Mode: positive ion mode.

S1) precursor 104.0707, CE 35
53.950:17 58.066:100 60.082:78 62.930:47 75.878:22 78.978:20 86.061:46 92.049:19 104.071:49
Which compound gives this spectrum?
Ion C4H10NO2+, likely [M+H]+ of C4H9NO2; structure open. Estimated probability 0.93. Retention time: 15.1 min.
Annotated peaks: 58.066 C3H8N+ | 60.082 C3H10N+ | 86.061 C4H8NO+ | 104.071 C4H10NO2+ precursor
Possible structures for C4H9NO2 [M+H]+ (probability): 3-aminoisobutanoic acid, CC(CN)C(=O)O: 22% | other: 78%

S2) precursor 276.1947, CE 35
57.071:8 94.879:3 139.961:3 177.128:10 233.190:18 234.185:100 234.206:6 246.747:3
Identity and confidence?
Ion formula C17H26NO2+; adduct and structure open. Estimated probability 0.99. Retention time: 15.7 min.
Annotated peaks: 57.071 C4H9+ | 177.128 C12H17O+ | 233.190 C16H25O+ | 234.185 C15H24NO+

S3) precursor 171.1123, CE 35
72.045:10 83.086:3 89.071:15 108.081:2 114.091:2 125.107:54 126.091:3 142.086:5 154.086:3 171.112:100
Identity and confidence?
Ion formula C8H15N2O2+; adduct and structure open. Estimated probability 0.99. Retention time: 15.3 min.
Annotated peaks: 72.045 C3H6NO+ | 83.086 C6H11+ | 89.071 C3H9N2O+ | 114.091 C6H12NO+ | 125.107 C7H13N2+ | 126.091 C7H12NO+ | 142.086 C7H12NO2+ | 154.086 C8H12NO2+ | 171.112 C8H15N2O2+ precursor

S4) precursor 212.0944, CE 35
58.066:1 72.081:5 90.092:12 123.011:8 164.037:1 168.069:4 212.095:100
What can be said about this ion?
Ion formula C7H18NO4S+; adduct and structure open. Likely class: Organic sulfonic acids and derivatives. Estimated probability 1.00. Retention time: 15.2 min.
Annotated peaks: 58.066 C3H8N+ | 72.081 C4H10N+ | 90.092 C4H12NO+ | 123.011 C3H7O3S+ | 164.037 C5H10NO3S+ | 168.069 C5H14NO3S+ | 212.095 C7H18NO4S+ precursor

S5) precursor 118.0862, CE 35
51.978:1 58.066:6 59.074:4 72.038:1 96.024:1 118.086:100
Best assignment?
Ion formula C5H12NO2+; adduct and structure open. Likely class: Carboxylic acids and derivatives. Estimated probability 1.00. Retention time: 15.6 min.
Annotated peaks: 58.066 C3H8N+ | 118.086 C5H12NO2+ precursor

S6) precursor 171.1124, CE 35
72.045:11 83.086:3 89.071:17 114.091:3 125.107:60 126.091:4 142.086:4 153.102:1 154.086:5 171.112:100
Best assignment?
Ion formula C8H15N2O2+; adduct and structure open. Estimated probability 0.99. Retention time: 15.7 min.
Annotated peaks: 72.045 C3H6NO+ | 83.086 C6H11+ | 89.071 C3H9N2O+ | 114.091 C6H12NO+ | 125.107 C7H13N2+ | 126.091 C7H12NO+ | 142.086 C7H12NO2+ | 154.086 C8H12NO2+ | 171.112 C8H15N2O2+ precursor

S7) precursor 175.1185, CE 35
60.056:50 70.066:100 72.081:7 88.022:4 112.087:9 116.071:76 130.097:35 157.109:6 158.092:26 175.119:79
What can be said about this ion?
Arginine, C6H14N4O2, [M+H]+, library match (level 2). SMILES NC(N)=NCCCC(N)C(=O)O. Compound class: Organic acids and derivatives > Carboxylic acids and derivatives. Retention time: 15.1 min.
Annotated peaks: 70.066 C4H8N+ | 72.081 C4H10N+ | 112.087 C5H10N3+ | 116.071 C5H10NO2+ | 130.097 C5H12N3O+ | 157.109 C6H13N4O+ | 158.092 C6H12N3O2+ | 175.119 C6H15N4O2+ precursor

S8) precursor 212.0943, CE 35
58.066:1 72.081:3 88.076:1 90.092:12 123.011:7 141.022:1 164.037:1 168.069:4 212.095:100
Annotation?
Ion formula C7H18NO4S+; adduct and structure open. Likely class: Organic sulfonic acids and derivatives. Estimated probability 1.00. Retention time: 15.9 min.
Annotated peaks: 58.066 C3H8N+ | 72.081 C4H10N+ | 88.076 C4H10NO+ | 90.092 C4H12NO+ | 123.011 C3H7O3S+ | 141.022 C3H9O4S+ | 164.037 C5H10NO3S+ | 168.069 C5H14NO3S+ | 212.095 C7H18NO4S+ precursor

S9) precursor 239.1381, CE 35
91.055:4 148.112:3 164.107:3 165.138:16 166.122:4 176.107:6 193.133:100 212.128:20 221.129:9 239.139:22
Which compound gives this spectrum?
Ion formula C12H19N2O3+; adduct and structure open. Likely class: Carboxylic acids and derivatives. Estimated probability 0.98. Retention time: 15.6 min.
Annotated peaks: 91.055 C7H7+ | 165.138 C10H17N2+ | 176.107 C11H14NO+ | 193.133 C11H17N2O+ | 212.128 C11H18NO3+ | 221.129 C12H17N2O2+ | 239.139 C12H19N2O3+ precursor
Possible structures for C12H18N2O3 [M+H]+ (probability): O=C(O)C1C2CNCC(C2)C2CCCC(=O)N21: 4% | 2-amino-6-(2-formyl-5-methylpyrrol-1-yl)hexanoic acid, Cc1ccc(C=O)n1CCCCC(N)C(=O)O (in silico): 4% | O=C(O)C1CC2(CN1)CC1(CCCC1)NC2=O: 3% | other: 89%

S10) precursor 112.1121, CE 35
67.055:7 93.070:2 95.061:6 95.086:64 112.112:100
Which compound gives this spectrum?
Ion formula C7H14N+; adduct and structure open. Estimated probability 1.00. Retention time: 15.2 min.
Annotated peaks: 67.055 C5H7+ | 95.086 C7H11+ | 112.112 C7H14N+ precursor

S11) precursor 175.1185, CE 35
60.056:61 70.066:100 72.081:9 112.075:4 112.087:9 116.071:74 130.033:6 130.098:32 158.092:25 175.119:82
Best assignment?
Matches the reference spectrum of Arginine. Formula C6H14N4O2, ion [M+H]+, structure NC(N)=NCCCC(N)C(=O)O. Compound class: Organic acids and derivatives > Carboxylic acids and derivatives. Retention time: 15.4 min.
Annotated peaks: 70.066 C4H8N+ | 72.081 C4H10N+ | 112.087 C5H10N3+ | 116.071 C5H10NO2+ | 130.098 C5H12N3O+ | 158.092 C6H12N3O2+ | 175.119 C6H15N4O2+ precursor

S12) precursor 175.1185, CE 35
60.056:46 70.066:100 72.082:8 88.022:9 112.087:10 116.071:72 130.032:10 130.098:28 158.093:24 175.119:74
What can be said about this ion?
[M+H]+ of Arginine (C6H14N4O2); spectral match. NC(N)=NCCCC(N)C(=O)O. Belongs to Carboxylic acids and derivatives. Retention time: 15.8 min.
Annotated peaks: 70.066 C4H8N+ | 72.082 C4H10N+ | 112.087 C5H10N3+ | 116.071 C5H10NO2+ | 130.098 C5H12N3O+ | 158.093 C6H12N3O2+ | 175.119 C6H15N4O2+ precursor

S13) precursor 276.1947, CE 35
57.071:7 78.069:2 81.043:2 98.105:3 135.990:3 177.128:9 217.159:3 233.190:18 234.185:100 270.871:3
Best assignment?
Ion formula C17H26NO2+; adduct and structure open. Estimated probability 0.99. Retention time: 15.3 min.
Annotated peaks: 57.071 C4H9+ | 177.128 C12H17O+ | 233.190 C16H25O+ | 234.185 C15H24NO+

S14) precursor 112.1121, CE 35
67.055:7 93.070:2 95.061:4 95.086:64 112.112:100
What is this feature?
Ion formula C7H14N+; adduct and structure open. Estimated probability 1.00. Retention time: 15.6 min.
Annotated peaks: 67.055 C5H7+ | 95.086 C7H11+ | 112.112 C7H14N+ precursor

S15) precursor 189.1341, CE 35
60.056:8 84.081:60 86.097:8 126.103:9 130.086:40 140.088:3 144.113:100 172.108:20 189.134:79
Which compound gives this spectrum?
Level 2: Homoarginine | C7H16N4O2 | [M+H]+ | N=C(N)NCCCCC(N)C(=O)O. (Organic acids and derivatives > Carboxylic acids and derivatives). Retention time: 15.0 min.
Annotated peaks: 84.081 C5H10N+ | 86.097 C5H12N+ | 126.103 C6H12N3+ | 130.086 C6H12NO2+ | 144.113 C6H14N3O+ | 172.108 C7H14N3O2+ | 189.134 C7H17N4O2+ precursor

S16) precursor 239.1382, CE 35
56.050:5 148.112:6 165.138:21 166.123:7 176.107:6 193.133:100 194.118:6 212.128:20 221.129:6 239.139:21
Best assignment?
Ion formula C12H19N2O3+; adduct and structure open. Likely class: Carboxylic acids and derivatives. Estimated probability 0.98. Retention time: 15.2 min.
Annotated peaks: 56.050 C3H6N+ | 148.112 C10H14N+ | 165.138 C10H17N2+ | 166.123 C10H16NO+ | 176.107 C11H14NO+ | 193.133 C11H17N2O+ | 194.118 C11H16NO2+ | 212.128 C11H18NO3+ | 221.129 C12H17N2O2+ | 239.139 C12H19N2O3+ precursor
Possible structures for C12H18N2O3 [M+H]+ (probability): O=C(O)C1C2CNCC(C2)C2CCCC(=O)N21: 4% | 2-amino-6-(2-formyl-5-methylpyrrol-1-yl)hexanoic acid, Cc1ccc(C=O)n1CCCCC(N)C(=O)O (in silico): 4% | O=C(O)C1CC2(CN1)CC1(CCCC1)NC2=O: 3% | other: 89%

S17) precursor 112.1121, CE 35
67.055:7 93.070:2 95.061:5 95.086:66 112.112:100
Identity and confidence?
Ion formula C7H14N+; adduct and structure open. Estimated probability 1.00. Retention time: 15.9 min.
Annotated peaks: 67.055 C5H7+ | 95.086 C7H11+ | 112.112 C7H14N+ precursor

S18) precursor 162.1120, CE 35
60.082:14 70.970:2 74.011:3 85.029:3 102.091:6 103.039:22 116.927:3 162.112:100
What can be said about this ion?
Ion formula C7H16NO3+; adduct and structure open. Estimated probability 1.00. Retention time: 15.4 min.
Annotated peaks: 60.082 C3H10N+ | 85.029 C4H5O2+ | 102.091 C5H12NO+ | 103.039 C4H7O3+ | 162.112 C7H16NO3+ precursor

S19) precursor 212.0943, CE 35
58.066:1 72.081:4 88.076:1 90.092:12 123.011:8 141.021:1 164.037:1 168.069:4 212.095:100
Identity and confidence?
Ion formula C7H18NO4S+; adduct and structure open. Likely class: Organic sulfonic acids and derivatives. Estimated probability 1.00. Retention time: 15.6 min.
Annotated peaks: 58.066 C3H8N+ | 72.081 C4H10N+ | 88.076 C4H10NO+ | 90.092 C4H12NO+ | 123.011 C3H7O3S+ | 141.021 C3H9O4S+ | 164.037 C5H10NO3S+ | 168.069 C5H14NO3S+ | 212.095 C7H18NO4S+ precursor

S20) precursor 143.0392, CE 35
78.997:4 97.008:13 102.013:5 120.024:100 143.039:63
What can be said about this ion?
Not annotated. Retention time: 15.5 min.

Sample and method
Species: Mus musculus
Acquired on: Thermo Q Exactive Orbitrap
Genotype: Akita (diabetic dam)
Method: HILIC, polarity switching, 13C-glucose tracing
Material: placenta
Sample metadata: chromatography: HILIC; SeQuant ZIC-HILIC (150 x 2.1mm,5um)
Data set: Atlas of fetal metabolism during mid-to-late gestation and diabetic pregnancy. Dynamic Labelling experiment.
